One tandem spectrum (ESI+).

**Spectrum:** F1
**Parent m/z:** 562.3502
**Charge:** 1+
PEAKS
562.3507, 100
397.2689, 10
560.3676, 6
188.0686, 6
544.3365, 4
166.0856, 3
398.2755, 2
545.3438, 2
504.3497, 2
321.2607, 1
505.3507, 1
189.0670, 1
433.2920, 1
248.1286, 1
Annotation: Phe-DCA, CC(CCC(=O)NC(Cc1ccccc1)C(=O)O)C1CCC2C3CCC4CC(O)CCC4(C)C3CC(O)C12C or a close isomer (C33H49NO5, [M+Na]+). Likely class: Steroids and steroid derivatives. Eluted at 6.3 min.
Peak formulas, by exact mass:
- m/z 562.3507 C33H49NNaO5+ precursor
- m/z 544.3365 C33H47NNaO4+
- m/z 505.3507 C31H48NNaO3+•
- m/z 397.2689 C24H38NaO3+
- m/z 248.1286 C14H18NO3+
- m/z 188.0686 C9H11NNaO2+
- m/z 166.0856 C9H12NO2+
Chance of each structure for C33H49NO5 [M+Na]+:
- Phe-DCA, CC(CCC(=O)NC(Cc1ccccc1)C(=O)O)C1CCC2C3CCC4CC(O)CCC4(C)C3CC(O)C12C: 24%
- CC(CCC(=O)NC(Cc1ccccc1)C(=O)O)C1CCC2C3C(O)CC4CCCCC4(C)C3CC(O)C12C (in silico): 3%
- Phenylalanine conjugated chenodeoxycholic acid, CC(CCC(=O)NC(Cc1ccccc1)C(=O)O)C1CCC2C3C(O)CC4CC(O)CCC4(C)C3CCC12C: 3%
- not listed: 70%

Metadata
Source: Mus musculus
Acquired on: impact
Study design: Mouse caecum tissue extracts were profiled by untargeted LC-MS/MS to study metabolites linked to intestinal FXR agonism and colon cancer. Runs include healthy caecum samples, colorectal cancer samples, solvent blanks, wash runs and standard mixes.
Sample: health: healthy; extract: methanol-water (1:1); method: C18 RP-UHPLC, Bruker Maxis Impact, positive ESI; material: caecum tissue
Project: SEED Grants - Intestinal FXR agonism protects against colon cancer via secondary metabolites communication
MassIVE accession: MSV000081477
